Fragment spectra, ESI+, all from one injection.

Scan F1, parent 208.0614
162.056 <100>[C9H8NO2+ (CH2O2 lost)] 190.050 <27>[C10H8NO3+ (H2O lost)] 208.061 <15>[C10H10NO4+ (precursor)] 163.059 <9> 134.061 <3>
144.044 <3> 148.038 <3> 116.049 <2>
Annotation: Ion formula C10H10NO4+; adduct and structure open. Observed at 1.4 min.

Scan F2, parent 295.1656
136.076 <100>[C8H10NO+ (C7H13NO3 lost)] 295.168 <24>[C15H23N2O4+ (precursor)] 137.078 <13> 290.958 <8> 275.205 <7>
267.053 <6> 88.040 <6>[C3H6NO2+] 145.104 <6> 230.099 <6> 259.105 <6>
119.043 <5> 137.047 <5> 202.106 <5>[C9H16NO4+ (C6H7N lost)] 125.097 <5>[C8H13O+ (C7H10N2O3 lost)] 291.004 <5>
177.018 <5> 208.148 <5> 91.056 <5>
Annotation: Likely formula C15H22N2O4 ([M+H]+, ion C15H23N2O4+). Likely class: Carboxylic acids and derivatives. Observed at 1.8 min.

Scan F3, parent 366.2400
366.239 <100>[C19H32N3O4+ (precursor)] 236.128 <44>[C13H18NO3+ (C6H14N2O lost)] 137.060 <18>[C8H9O2+] 237.136 <3> 171.146 <3>
179.072 <3>[C10H11O3+ (C9H21N3O lost)] 138.062 <2> 236.092 <2>[C12H14NO4+ (C7H18N2 lost)] 357.232 <2> 153.094 <2>
294.046 <2> 95.059 <2> 304.142 <2> 200.104 <2> 236.190 <2>
313.006 <2> 337.211 <2>[C18H29N2O4+ (CH3N lost)] 230.062 <2>
Annotation: Likely formula C19H31N3O4 ([M+H]+, ion C19H32N3O4+). Likely class: Phenols. Observed at 1.9 min.
Candidates for C19H31N3O4 [M+H]+, with the chance of each: COc1cc(CCC(=O)NCCCNCCCCNC(C)=O)ccc1O (in silico), p=20% | something else, p=80%

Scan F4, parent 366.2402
366.240 <100>[C19H32N3O4+ (precursor)] 236.130 <57>[C13H18NO3+ (C6H14N2O lost)] 137.060 <52>[C8H9O2+] 237.131 <15> 179.068 <4>
250.289 <4> 138.065 <3> 177.030 <3>[C8H5N2O3+ (C11H27NO lost)] 114.093 <3> 138.049 <3>
232.909 <3> 279.170 <3>[C15H23N2O3+ (C4H9NO lost)] 122.034 <2> 337.198 <2> 294.982 <2>
290.999 <2> 157.132 <2> 149.091 <2>
Annotation: Likely formula C19H31N3O4 ([M+H]+, ion C19H32N3O4+). Likely class: Phenols. Observed at 1.9 min.
Candidates for C19H31N3O4 [M+H]+, with the chance of each: COc1cc(CCC(=O)NCCCNCCCCNC(C)=O)ccc1O (in silico), p=20% | something else, p=80%

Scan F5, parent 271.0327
156.012 <100>[C6H6NO2S+ (piece *S(=O)(=O)c1ccc(N)cc1)] 271.034 <43>[C9H11N4O2S2+ (precursor)] 108.044 <16>[C6H6NO+ (C3H5N3OS2 lost)] 92.050 <13>[C6H6N+ (piece *c1ccc(N)cc1)] 157.015 <6>
116.028 <6>[C3H6N3S+ (C6H5NO2S lost)] 269.175 <6> 233.155 <2>
Annotation: [M+H]+ of sulfamethizole (C9H10N4O2S2); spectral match. c1(NS(=O)(=O)c2ccc(N)cc2)nnc(C)s1. Belongs to Benzene and substituted derivatives. Observed at 2.2 min.

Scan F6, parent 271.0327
156.012 <100>[C6H6NO2S+ (piece *S(=O)(=O)c1ccc(N)cc1)] 271.033 <45>[C9H11N4O2S2+ (precursor)] 108.044 <19>[C6H6NO+ (C3H5N3OS2 lost)] 92.050 <12>[C6H6N+ (piece *c1ccc(N)cc1)] 157.015 <9>
116.028 <4>[C3H6N3S+ (C6H5NO2S lost)] 158.008 <3>[C6H8NS2+ (C3H3N3O2 lost)]
Annotation: C9H10N4O2S2, seen as [M+H]+. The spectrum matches sulfamethizole, Cc1nnc(NS(=O)(=O)c2ccc(N)cc2)s1 (MSI level 2). Compound class: Benzenoids / Benzene and substituted derivatives. Observed at 2.2 min.

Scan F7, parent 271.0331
156.012 <100>[C6H6NO2S+ (piece *S(=O)(=O)c1ccc(N)cc1)] 271.033 <46>[C9H11N4O2S2+ (precursor)] 108.044 <16>[C6H6NO+ (C3H5N3OS2 lost)] 92.049 <11>[C6H6N+ (piece *c1ccc(N)cc1)] 157.015 <7>
116.027 <5>[C3H6N3S+ (C6H5NO2S lost)] 158.009 <2>[C6H8NS2+ (C3H3N3O2 lost)]
Annotation: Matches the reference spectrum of sulfamethizole. Formula C9H10N4O2S2, ion [M+H]+, structure c1cc(N)ccc1S(=O)(=O)Nc1nnc(C)s1. (Benzenoids / Benzene and substituted derivatives). Observed at 2.2 min.

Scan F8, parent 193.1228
133.102 <100>[C10H13+ (C2H4O2 lost)] 193.122 <42>[C12H17O2+ (precursor)] 91.055 <29>[C7H7+ (C5H10O2 lost)] 135.046 <28> 146.061 <21>
105.069 <16>[C8H9+ (C4H8O2 lost)] 107.081 <15> 120.083 <13> 147.119 <10> 147.099 <10>
175.112 <9>[C12H15O+ (H2O lost)] 115.056 <8>[C9H7+ (C3H10O2 lost)] 151.110 <8> 181.134 <7> 190.982 <7>
157.106 <7> 123.053 <7> 147.068 <7>
Annotation: Likely formula C12H16O2 ([M+H]+, ion C12H17O2+). Observed at 2.3 min.
Candidates, with the chance of each: Dimethylbenzylcarbinyl acetate, CC(=O)OC(C)(C)Cc1ccccc1 as [M+H]+, p=11% | Jasmonic acid, CCC=CCC1C(=O)CCC1CC(=O)O as [M+H-H2O]+, p=5% | something else, p=84%

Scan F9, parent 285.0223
156.011 <100>[C6H6NO2S+ (C4H4ClN3 lost)] 285.022 <46>[C10H10ClN4O2S+ (precursor)] 108.045 <13>[C6H6NO+ (C4H4ClN3OS lost)] 92.049 <10>[C6H6N+ (C4H4ClN3O2S lost)] 157.014 <7>
130.018 <6>[C4H5ClN3+ (C6H5NO2S lost)] 93.053 <4> 251.159 <3> 135.080 <3> 110.059 <2>[C6H8NO+ (C4H2ClN3OS lost)]
269.172 <2>
Annotation: Tentative: Sulfachloropyridazine (C10H9ClN4O2S, [M+H]+), Nc1ccc(S(=O)(=O)Nc2ccc(Cl)nn2)cc1, or a close isomer. Ambiguous: Sulfaclozine (Nc1ccc(S(=O)(=O)Nc2cncc(Cl)n2)cc1) fits too. Class: Benzenoids / Benzene and substituted derivatives. Observed at 2.5 min.

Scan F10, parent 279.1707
120.082 <100>[C8H10N+ (C7H13NO3 lost)] 279.170 <22>[C15H23N2O3+ (precursor)] 86.098 <20>[C5H12N+ (C10H11NO3 lost)] 150.061 <8> 123.114 <6>
119.073 <5> 147.072 <5> 218.052 <5> 217.860 <5> 131.951 <5>
77.041 <5> 168.012 <5> 198.014 <5> 209.038 <5> 87.094 <4>
175.040 <4> 251.929 <4> 260.165 <4>
Annotation: Likely formula C15H22N2O3 ([M+H]+, ion C15H23N2O3+). Likely class: Carboxylic acids and derivatives. Observed at 2.5 min.

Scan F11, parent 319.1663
166.086 <100>[C9H12NO2+ (C8H11NO2 lost)] 148.075 <85>[C9H10NO+ (C8H13NO3 lost)] 301.157 <78>[C17H21N2O3+ (H2O lost)] 194.082 <78>[C10H12NO3+ (C7H11NO lost)] 319.167 <46>[C17H23N2O4+ (precursor)]
291.169 <40>[C16H23N2O3+ (CO lost)] 273.159 <26>[C16H21N2O2+ (CH2O2 lost)] 149.079 <16> 134.060 <13>[C8H8NO+ (C9H15NO3 lost)] 167.091 <12>
259.147 <11> 176.072 <8>[C10H10NO2+ (C7H13NO2 lost)] 292.177 <8> 124.076 <7>[C7H10NO+ (C10H13NO3 lost)] 274.163 <7>
255.152 <6> 302.154 <5> 317.181 <5>
Annotation: Likely formula C17H22N2O4 ([M+H]+, ion C17H23N2O4+). Observed at 3.2 min.

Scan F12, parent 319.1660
194.081 <100>[C10H12NO3+ (C7H11NO lost)] 166.087 <99>[C9H12NO2+ (C8H11NO2 lost)] 148.076 <75>[C9H10NO+ (C8H13NO3 lost)] 301.158 <62> 319.168 <45>[C17H23N2O4+ (precursor)]
273.162 <33> 291.166 <29> 259.146 <13>[C15H19N2O2+ (C2H4O2 lost)] 149.083 <13> 136.074 <11>
195.088 <11> 196.105 <10> 177.077 <9> 253.117 <7>[C12H17N2O4+ (C5H6 lost)] 167.101 <7>
134.058 <7> 260.157 <6> 302.161 <6>
Annotation: Likely formula C17H22N2O4 ([M+H]+, ion C17H23N2O4+). Observed at 3.3 min.

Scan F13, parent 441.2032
177.056 <100>[C10H9O3+] 265.156 <52>[C14H21N2O3+ (C10H8O3 lost)] 441.207 <51>[C24H29N2O6+ (precursor)] 145.028 <24>[C9H5O2+] 146.032 <8>
137.061 <6> 178.060 <6> 247.144 <6>[C14H19N2O2+ (C10H10O4 lost)] 303.127 <6> 292.139 <5>
291.134 <5>[C15H19N2O4+ (C9H10O2 lost)] 362.926 <4> 149.057 <4> 173.106 <4> 266.154 <4>[C18H20NO+ (C6H9NO5 lost)]
423.051 <4> 254.121 <4> 316.174 <3>
Annotation: Formula C24H28N2O6, ion [M+H]+. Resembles Diferuloyl putrescine (COc1cc(C=CC(=O)NCCCCNC(=O)C=Cc2ccc(O)c(OC)c2)ccc1O) but not peak for peak; possibly an isomer. Class: Benzenoids > Phenols. Observed at 3.5 min.

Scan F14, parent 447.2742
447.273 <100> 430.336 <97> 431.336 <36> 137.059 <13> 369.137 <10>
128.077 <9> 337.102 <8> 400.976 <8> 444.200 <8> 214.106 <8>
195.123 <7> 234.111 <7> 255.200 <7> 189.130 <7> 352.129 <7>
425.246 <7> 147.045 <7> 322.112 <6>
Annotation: Unassigned. Observed at 3.6 min.

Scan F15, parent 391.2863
355.266 <100>[C24H35O2+ (2 H2O lost)] 373.276 <45>[C24H37O3+ (H2O lost)] 356.267 <24> 213.168 <16> 261.185 <16>[C17H25O2+ (C7H14O2 lost)]
391.288 <14>[C24H39O4+ (precursor)] 337.264 <14> 199.148 <13>[C15H19+ (C9H20O4 lost)] 133.102 <12>[C10H13+] 145.100 <10>[C11H13+]
157.102 <10>[C12H13+] 373.229 <10> 389.259 <8> 147.119 <7> 189.161 <7>
285.191 <7> 355.217 <7> 353.242 <7>
Annotation: Ion formula C24H39O4+; adduct and structure open. Likely class: Steroids and steroid derivatives. Observed at 4.0 min.

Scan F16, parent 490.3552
490.355 <100>[C29H48NO5+ (precursor)] 430.334 <40>[C27H44NO3+ (C2H4O2 lost)] 273.223 <14>[C19H29O+] 412.323 <11>[C27H42NO2+ (C2H6O3 lost)] 161.133 <9>[C12H17+]
383.297 <9>[C26H39O2+ (C3H9NO3 lost)] 431.337 <9> 255.213 <6> 472.342 <5>[C29H46NO4+ (H2O lost)] 274.221 <3>
473.349 <2> 162.136 <2> 432.344 <2>[C27H46NO3+ (C2H2O2 lost)] 384.303 <2> 178.123 <2>[C11H16NO+]
121.064 <2> 165.092 <2> 413.331 <2>
Annotation: Likely formula C29H47NO5 ([M+H]+, ion C29H48NO5+). Likely class: Steroids and steroid derivatives. Observed at 4.1 min.
Candidates for C29H47NO5 [M+H]+, with the chance of each: CC(=O)OC1CC(CO)CNC12OC1CC3C4CCC5CC(O)CCC5(C)C4CCC3(C)C1C2C (in silico), p=15% | CC(=O)OC1CCC2(C)C(CCC3C2CCC2(C)C3CC3OC4(NCC(CO)CC4O)C(C)C32)C1 (in silico), p=3% | something else, p=82%

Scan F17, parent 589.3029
343.168 <100> 589.301 <63>[C33H41N4O6+ (precursor)] 465.232 <28> 464.221 <26> 346.193 <16>[C22H24N3O+]
344.166 <13>[C23H22NO2+] 392.200 <9> 333.186 <9>[C23H25O2+] 406.210 <8> 348.208 <8>[C22H26N3O+]
347.194 <8> 468.251 <7> 466.259 <7>[C28H36NO5+ (C5H5N3O lost)] 466.230 <6> 464.140 <6>
373.280 <5> 422.239 <5> 440.949 <5>
Annotation: Likely formula C33H40N4O6 ([M+H]+, ion C33H41N4O6+). Likely class: Tetrapyrroles and derivatives. Observed at 4.1 min.
Candidates for C33H40N4O6 [M+H]+, with the chance of each: CC=C1C(=Cc2[nH]c(C=C3N=C(CC4NC(=O)C(CC)=C4C)C(C)=C3CCC(=O)O)c(CCC(=O)O)c2C)NC(=O)C1C (in silico), p=12% | something else, p=88%

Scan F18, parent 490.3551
490.354 <100>[C29H48NO5+ (precursor)] 430.334 <41>[C27H44NO3+ (C2H4O2 lost)] 273.224 <14> 431.339 <14> 412.325 <10>
472.346 <7>[C29H46NO4+ (H2O lost)] 255.211 <6>[C19H27+] 383.292 <6>[C26H39O2+ (C3H9NO3 lost)] 161.136 <6> 165.093 <4>
274.227 <4> 159.120 <2> 384.300 <2> 413.320 <2> 178.124 <2>[C11H16NO+]
473.354 <2> 161.099 <2> 156.103 <2>[C8H14NO2+]
Annotation: Likely formula C29H47NO5 ([M+H]+, ion C29H48NO5+). Likely class: Steroids and steroid derivatives. Observed at 4.1 min.
Candidates for C29H47NO5 [M+H]+, with the chance of each: CC(=O)OC1CC(CO)CNC12OC1CC3C4CCC5CC(O)CCC5(C)C4CCC3(C)C1C2C (in silico), p=15% | CC(=O)OC1CCC2(C)C(CCC3C2CCC2(C)C3CC3OC4(NCC(CO)CC4O)C(C)C32)C1 (in silico), p=3% | something else, p=82%

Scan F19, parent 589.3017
343.167 <100> 589.303 <49> 464.221 <45> 465.226 <28>[C28H33O6+ (C5H8N4 lost)] 346.196 <26>[C15H28N3O6+]
344.172 <15> 466.233 <12>[C26H32N3O5+ (C7H9NO lost)] 421.240 <11> 301.156 <10>[C17H21N2O3+] 392.204 <10>
164.071 <8>[C9H10NO2+] 347.193 <8>[C14H27N4O6+] 406.223 <8>[C22H32NO6+ (C11H9N3 lost)] 462.206 <7> 587.299 <7>
393.219 <7> 465.175 <6>[C24H25N4O6+ (C9H16 lost)] 447.232 <6>
Annotation: Likely formula C33H40N4O6 ([M+H]+, ion C33H41N4O6+). Likely class: Tetrapyrroles and derivatives. Observed at 4.1 min.
Candidates for C33H40N4O6 [M+H]+, with the chance of each: CC=C1C(=Cc2[nH]c(C=C3N=C(CC4NC(=O)C(CC)=C4C)C(C)=C3CCC(=O)O)c(CCC(=O)O)c2C)NC(=O)C1C (in silico), p=12% | something else, p=88%

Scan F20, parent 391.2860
355.265 <100>[C24H35O2+ (2 H2O lost)] 373.276 <71>[C24H37O3+ (H2O lost)] 147.118 <24>[C11H15+] 337.255 <21>[C24H33O+ (3 H2O lost)] 161.134 <21>[C12H17+]
356.272 <14> 213.176 <12> 174.138 <11> 338.253 <11> 171.118 <10>[C13H15+]
207.137 <10>[C13H19O2+ (C11H20O2 lost)] 175.150 <10> 374.281 <9> 167.108 <9>[C10H15O2+] 119.090 <8>
211.152 <8> 145.102 <8>[C11H13+] 107.086 <7>[C8H11+]
Annotation: Ion formula C24H39O4+; adduct and structure open. Likely class: Steroids and steroid derivatives. Observed at 4.2 min.

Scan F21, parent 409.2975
355.265 <100>[C24H35O2+ (3 H2O lost)] 373.274 <58>[C24H37O3+ (2 H2O lost)] 147.119 <22> 159.122 <19> 374.278 <18>
356.269 <15> 189.166 <13> 391.288 <13> 161.132 <12>[C12H17+] 95.080 <11>
181.124 <10> 119.089 <9> 199.150 <9>[C15H19+] 229.205 <9> 292.160 <9>
310.270 <9> 338.258 <9> 185.147 <8>
Annotation: Ion formula C24H41O5+; adduct and structure open. Likely class: Steroids and steroid derivatives. Observed at 4.5 min.

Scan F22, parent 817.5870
355.266 <100>[C24H35O2+] 373.277 <56>[C24H37O3+] 356.271 <23> 817.586 <22>[C48H81O10+ (precursor)] 374.280 <14>
799.576 <5>[C48H79O9+ (H2O lost)] 213.165 <4>[C16H21+] 391.288 <4>[C24H39O4+] 337.257 <4>[C17H37O6+] 800.577 <4>
245.157 <3> 357.274 <3> 375.284 <3> 247.171 <2> 319.244 <2>
781.568 <2>
Annotation: Ion formula C48H81O10+; adduct and structure open. Likely class: Steroids and steroid derivatives. Observed at 4.6 min.
Candidates for C24H40O5 [2M+H]+, with the chance of each: cholic acid, CC(CCC(=O)O)C1CCC2C3C(O)CC4CC(O)CCC4(C)C3CC(O)C12C, p=30% | something else, p=70%

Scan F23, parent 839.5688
431.280 <100> 432.283 <27> 839.568 <21>[C48H80NaO10+ (precursor)] 355.267 <11> 356.268 <8>
449.292 <8>[C26H41O6+] 373.277 <8> 374.281 <6> 427.329 <4> 433.284 <3>
632.417 <3> 450.295 <3> 818.591 <3> 426.323 <2> 357.272 <2>
Annotation: Ion formula C48H80NaO10+; adduct and structure open. Likely class: Steroids and steroid derivatives. Observed at 4.6 min.

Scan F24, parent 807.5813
415.286 <100>[C26H39O4+] 433.298 <30>[C26H41O5+] 416.288 <27> 417.291 <8> 357.284 <7>
358.287 <7> 434.304 <6> 807.581 <5>[C48H80NaO8+ (precursor)] 449.259 <5> 433.248 <4>
631.892 <3> 412.243 <3> 456.317 <2> 450.288 <2> 787.525 <2>
777.593 <2> 805.536 <2> 177.884 <2>
Annotation: Ion formula C48H80NaO8+; adduct and structure open. Likely class: Steroids and steroid derivatives. Observed at 5.2 min.

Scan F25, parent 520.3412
520.345 <100>[C26H51NO7P+ (precursor)] 184.074 <50>[C5H15NO4P+] 104.107 <20>[C5H14NO+] 86.097 <9>[C5H12N+] 337.274 <6>[C21H37O3+ (C5H14NO4P lost)]
258.113 <6>[C15H16NO3+] 125.000 <5>[C2H6O4P+] 105.113 <4> 502.324 <4> 362.024 <3>
518.823 <3> 104.084 <3> 272.150 <3> 438.889 <3> 451.266 <3>
484.192 <3> 254.850 <3> 445.764 <3>
Annotation: LPC 18:2, C26H50NO7P, [M+H]+; lysophosphatidylcholine by its class-specific fragments. Observed at 5.9 min.

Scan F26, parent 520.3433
520.342 <100>[C26H51NO7P+ (precursor)] 184.075 <59>[C12H10NO+] 104.108 <13>[C5H14NO+] 502.340 <8> 503.336 <7>
185.075 <6> 206.136 <5> 369.212 <5> 190.956 <5> 337.273 <5>[C21H37O3+ (C5H14NO4P lost)]
448.739 <4> 325.197 <4> 154.941 <3> 353.674 <3> 202.018 <3>
293.150 <3>[C13H26O5P+] 105.110 <3> 122.104 <3>
Annotation: [M+H]+ of LPC 18:2, C26H50NO7P (rule-based lipid annotation). Observed at 5.9 min.

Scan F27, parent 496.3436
496.344 <100>[C24H51NO7P+ (precursor)] 184.075 <73>[C12H10NO+] 104.107 <17>[C5H14NO+] 478.334 <9> 124.999 <4>[C2H6O4P+]
314.276 <4> 105.111 <4> 481.377 <4> 185.077 <3> 494.269 <3>
133.086 <3> 86.096 <3> 313.281 <3> 317.173 <3> 331.290 <3>
184.025 <2> 479.348 <2> 109.104 <2>
Annotation: Ion formula C24H51NO7P+; adduct and structure open. Likely class: Glycerophospholipids. Observed at 6.1 min.

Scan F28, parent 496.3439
496.343 <100>[C24H51NO7P+ (precursor)] 184.076 <73>[C12H10NO+] 104.107 <31>[C5H14NO+] 125.000 <8>[C2H6O4P+] 185.078 <6>
478.338 <5> 105.113 <3> 86.096 <2>[C5H12N+] 177.023 <2> 419.259 <2>[C21H40O6P+ (C3H11NO lost)]
313.277 <2> 371.135 <2> 227.188 <1>
Annotation: Level 3: C24H51NO7P | [M]+ | LPC 16:0 or isomer. (lysophosphatidylcholine). Observed at 6.2 min.

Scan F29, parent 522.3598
522.360 <100>[C26H53NO7P+ (precursor)] 184.075 <93> 104.108 <38>[C5H14NO+] 125.001 <32>[C2H6O4P+] 504.345 <11>[C26H51NO6P+ (H2O lost)]
375.244 <6> 518.352 <6> 185.085 <6> 461.709 <5> 339.295 <5>
375.296 <5> 293.174 <5> 341.313 <5> 340.295 <4> 478.505 <4>
137.098 <4> 258.116 <4> 278.210 <4>
Annotation: C26H52NO7P, [M+H]+: LPC 18:1 or an isomer (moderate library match). (lysophosphatidylcholine). Observed at 6.4 min.

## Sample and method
Source: Homo sapiens
Acquired on: impact
Preparation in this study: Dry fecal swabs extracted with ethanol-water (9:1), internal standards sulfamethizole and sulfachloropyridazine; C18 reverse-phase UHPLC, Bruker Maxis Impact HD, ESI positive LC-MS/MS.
Sample: material: feces; method: C18 reverse phase, ESI positive, Maxis Impact HD; time: day 18; extract: ethanol-water (9:1); clinical group: healthy
Data set: Malawi Legume Study
